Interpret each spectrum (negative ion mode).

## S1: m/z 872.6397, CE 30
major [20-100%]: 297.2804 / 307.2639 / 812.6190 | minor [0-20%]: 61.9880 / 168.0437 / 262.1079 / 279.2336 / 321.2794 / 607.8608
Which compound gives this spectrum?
Level 3: PC 19:0_20:2 | C47H90NO8P | [M+HCOO]-. Observed at 20.4 min.
Annotated peaks: 168.0437 = C4H11NO4P-; 262.1079 = C14H16NO4-; 279.2336 = C18H31O2-; 297.2804 = C19H37O2-; 307.2639 = C20H35O2-; 321.2794 = C21H37O2-; 812.6190 = C46H87NO8P- (C2H4O2 lost)

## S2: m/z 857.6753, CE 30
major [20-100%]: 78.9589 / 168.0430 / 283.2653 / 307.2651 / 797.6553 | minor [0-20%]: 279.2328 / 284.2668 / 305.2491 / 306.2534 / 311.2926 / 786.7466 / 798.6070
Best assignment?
Fragments are those of a sphingomyelin. Mass fits SM 42:2;O2, C47H93N2O6P, as [M+HCOO]-. Observed at 20.3 min.
Annotated peaks: 78.9589 = O3P-; 168.0430 = C4H11NO4P-; 279.2328 = C18H31O2-; 305.2491 = C20H33O2-; 307.2651 = C20H35O2-; 797.6553 = C46H90N2O6P- (C2H4O2 lost)

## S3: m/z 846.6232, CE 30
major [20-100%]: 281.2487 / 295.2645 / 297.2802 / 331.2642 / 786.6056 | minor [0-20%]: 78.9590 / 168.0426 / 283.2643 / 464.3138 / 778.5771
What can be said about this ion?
Lipid: PC 37:1 (C45H88NO8P, [M+HCOO]-). Only the total of carbons and double bonds is known. Observed at 20.3 min.
Annotated peaks: 78.9590 = O3P-; 168.0426 = C4H11NO4P-; 281.2487 = C18H33O2-; 283.2643 = C18H35O2-; 295.2645 = C19H35O2-; 297.2802 = C19H37O2-; 331.2642 = C22H35O2-; 464.3138 = C23H47NO6P-; 778.5771 = C45H81NO7P- (CH8O3 lost)

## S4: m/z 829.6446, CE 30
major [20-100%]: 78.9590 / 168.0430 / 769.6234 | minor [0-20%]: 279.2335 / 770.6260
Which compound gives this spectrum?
Lipid: SM 40:2;O2 (C45H89N2O6P, [M+HCOO]-). Observed at 19.9 min.
Annotated peaks: 78.9590 = O3P-; 168.0430 = C4H11NO4P-; 279.2335 = C18H31O2-; 769.6234 = C44H86N2O6P- (C2H4O2 lost)

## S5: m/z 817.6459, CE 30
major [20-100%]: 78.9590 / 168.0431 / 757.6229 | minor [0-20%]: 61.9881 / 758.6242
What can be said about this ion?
SM 39:1;O2, C44H89N2O6P, [M+HCOO]-; sphingomyelin by its class-specific fragments. Sum composition; the individual chains are not resolved. Observed at 20.2 min.
Annotated peaks: 78.9590 = O3P-; 168.0431 = C4H11NO4P-; 757.6229 = C43H86N2O6P- (C2H4O2 lost)

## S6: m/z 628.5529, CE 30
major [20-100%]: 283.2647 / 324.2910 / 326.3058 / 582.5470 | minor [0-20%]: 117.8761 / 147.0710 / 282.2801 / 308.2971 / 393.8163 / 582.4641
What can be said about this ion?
Ion formula C37H74NO6-; adduct and structure open. Class: Sphingolipids. (p = 1.00). Observed at 19.9 min.
Annotated peaks: 282.2801 = C18H36NO-; 283.2647 = C18H35O2-; 324.2910 = C20H38NO2-; 326.3058 = C20H40NO2-; 582.5470 = C36H72NO4- (CH2O2 lost)

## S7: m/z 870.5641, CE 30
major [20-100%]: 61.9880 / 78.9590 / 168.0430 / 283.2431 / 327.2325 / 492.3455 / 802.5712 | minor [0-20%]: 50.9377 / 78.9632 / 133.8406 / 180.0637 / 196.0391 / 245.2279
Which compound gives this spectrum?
Ion formula C48H82NNaO9P-; adduct and structure open. Class: Glycerophospholipids. Another ion of the same compound would help confirm this. (p = 0.97). Observed at 20.3 min.
Annotated peaks: 78.9590 = O3P-; 180.0637 = C7H11NNaO3-; 245.2279 = C18H29-; 283.2431 = C21H31-; 327.2325 = C22H31O2-

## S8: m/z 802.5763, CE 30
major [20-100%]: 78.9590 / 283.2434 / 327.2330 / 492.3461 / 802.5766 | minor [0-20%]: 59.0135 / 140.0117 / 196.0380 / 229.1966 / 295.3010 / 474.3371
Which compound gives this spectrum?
Ion formula C47H81NO7P-; adduct and structure open. Class: Glycerophospholipids. (p = 0.99) Possibly an in-source product of S7. Observed at 20.3 min.
Annotated peaks: 59.0135 = C2H3O2-; 78.9590 = O3P-; 140.0117 = C2H7NO4P-; 196.0380 = C5H11NO5P-; 229.1966 = C17H25-; 283.2434 = C21H31-; 295.3010 = C20H39O-; 327.2330 = C22H31O2-; 492.3461 = C25H51NO6P-; 802.5766 = C47H81NO7P- precursor

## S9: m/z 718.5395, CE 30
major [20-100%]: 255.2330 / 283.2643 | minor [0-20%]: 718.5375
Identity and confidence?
Level 3: PE 16:0_18:0 | C39H78NO8P | [M-H]-. The spectrum gives chain length, not branching or attachment site. Observed at 20.0 min.
Annotated peaks: 255.2330 = C16H31O2-; 283.2643 = C18H35O2-; 718.5375 = C39H77NO8P- precursor

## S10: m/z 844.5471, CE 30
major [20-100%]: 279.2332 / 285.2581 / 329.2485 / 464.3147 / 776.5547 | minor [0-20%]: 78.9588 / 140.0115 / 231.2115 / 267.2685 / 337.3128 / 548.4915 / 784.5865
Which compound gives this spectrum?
Lipid PE O-40:6 (C45H80NO7P, [M-H+HCOONa]-); chains and positions are not fixed. Another ion of the same compound would help confirm this. (p = 0.93). Observed at 20.0 min.
Annotated peaks: 78.9588 = O3P-; 231.2115 = C17H27-; 267.2685 = C18H35O-; 279.2332 = C18H31O2-; 285.2581 = C21H33-; 329.2485 = C22H33O2-

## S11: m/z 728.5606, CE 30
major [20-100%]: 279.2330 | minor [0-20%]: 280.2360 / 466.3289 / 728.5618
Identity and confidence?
[M-H]- of PE O-36:2, C41H80NO7P; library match, given at the level the spectrum supports. Only the total of carbons and double bonds is known. Observed at 20.1 min.
Annotated peaks: 279.2330 = C18H31O2-; 466.3289 = C23H49NO6P-; 728.5618 = C41H79NO7P- precursor

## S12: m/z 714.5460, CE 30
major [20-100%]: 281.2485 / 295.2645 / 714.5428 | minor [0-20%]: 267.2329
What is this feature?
Ion C40H77NO7P-, likely [M-H]- of C40H78NO7P; structure open. Class: Glycerophospholipids. (p = 0.97). Observed at 20.2 min.
Annotated peaks: 267.2329 = C17H31O2-; 281.2485 = C18H33O2-; 295.2645 = C19H35O2-; 714.5428 = C40H77NO7P- precursor

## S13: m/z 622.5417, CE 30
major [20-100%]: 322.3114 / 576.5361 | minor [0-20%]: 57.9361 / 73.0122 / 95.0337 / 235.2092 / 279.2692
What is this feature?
Ion formula C38H72NO5-; adduct and structure open. (p = 0.99). Observed at 20.0 min.
Annotated peaks: 279.2692 = C19H35O-; 322.3114 = C21H40NO-; 576.5361 = C37H70NO3- (CH2O2 lost)

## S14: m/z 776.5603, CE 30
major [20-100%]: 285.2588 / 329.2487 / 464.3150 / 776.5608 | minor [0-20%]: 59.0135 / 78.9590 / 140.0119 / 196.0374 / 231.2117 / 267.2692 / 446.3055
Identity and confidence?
Ion formula C45H79NO7P-; adduct and structure open. (p = 1.00). Observed at 20.0 min.
Annotated peaks: 59.0135 = C2H3O2-; 78.9590 = O3P-; 140.0119 = C2H7NO4P-; 196.0374 = C5H11NO5P-; 231.2117 = C17H27-; 267.2692 = C18H35O-; 285.2588 = C21H33-; 329.2487 = C22H33O2-; 464.3150 = C23H47NO6P-; 776.5608 = C45H79NO7P- precursor

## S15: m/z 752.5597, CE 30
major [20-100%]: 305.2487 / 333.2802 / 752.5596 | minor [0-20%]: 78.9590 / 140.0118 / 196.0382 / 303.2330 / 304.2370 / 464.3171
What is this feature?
Ion C43H79NO7P-, likely [M-H]- of C43H80NO7P; structure open. Class: Glycerophospholipids. (p = 0.98). Observed at 20.2 min.
Annotated peaks: 78.9590 = O3P-; 140.0118 = C2H7NO4P-; 196.0382 = C5H11NO5P-; 303.2330 = C20H31O2-; 305.2487 = C20H33O2-; 333.2802 = C22H37O2-; 752.5596 = C43H79NO7P- precursor

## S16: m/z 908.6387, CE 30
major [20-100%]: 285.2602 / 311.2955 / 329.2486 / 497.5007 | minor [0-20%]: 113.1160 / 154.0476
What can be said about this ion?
Lipid PC 42:5 (C50H90NO8P, [M+HCOO]-); chains and positions are not fixed. (p = 0.97). Observed at 20.1 min.
Annotated peaks: 311.2955 = C20H39O2-; 329.2486 = C22H33O2-

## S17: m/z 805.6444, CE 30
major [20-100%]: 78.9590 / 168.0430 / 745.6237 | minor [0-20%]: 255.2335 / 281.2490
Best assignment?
sphingomyelin; SM 38:0;O2; C43H89N2O6P; [M+HCOO]-. Observed at 20.2 min.
Annotated peaks: 78.9590 = O3P-; 168.0430 = C4H11NO4P-; 255.2335 = C16H31O2-; 281.2490 = C18H33O2-; 745.6237 = C42H86N2O6P- (C2H4O2 lost)

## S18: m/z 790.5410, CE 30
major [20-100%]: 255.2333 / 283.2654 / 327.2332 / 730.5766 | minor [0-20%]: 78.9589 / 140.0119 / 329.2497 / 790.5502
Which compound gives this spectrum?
[M-H]- of PE 18:0_22:6, C45H78NO8P (rule-based lipid annotation). Observed at 20.2 min.
Annotated peaks: 78.9589 = O3P-; 140.0119 = C2H7NO4P-; 255.2333 = C16H31O2-; 327.2332 = C22H31O2-

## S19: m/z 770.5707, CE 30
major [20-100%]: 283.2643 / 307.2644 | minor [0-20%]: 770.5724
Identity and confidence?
[M-H]- of PE 18:0_20:2, C43H82NO8P (rule-based lipid annotation). Chain lengths come from the fragments; sn-positions and double-bond positions are open. Observed at 20.2 min.
Annotated peaks: 283.2643 = C18H35O2-; 307.2644 = C20H35O2-; 770.5724 = C43H81NO8P- precursor

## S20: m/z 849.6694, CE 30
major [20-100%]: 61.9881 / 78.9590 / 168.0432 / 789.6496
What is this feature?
Ion formula C46H94N2O9P-; adduct and structure open. (p = 0.93). Observed at 20.2 min.
Annotated peaks: 78.9590 = O3P-; 168.0432 = C4H11NO4P-; 789.6496 = C44H90N2O7P- (C2H4O2 lost)

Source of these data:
Instrument: Thermo Q Exactive Orbitrap
Sample: run type: pooled QC; method: negative mode; treatment: High Fat Diet; sample source: Heart; genotype: CHCHD10 S55L Het
Data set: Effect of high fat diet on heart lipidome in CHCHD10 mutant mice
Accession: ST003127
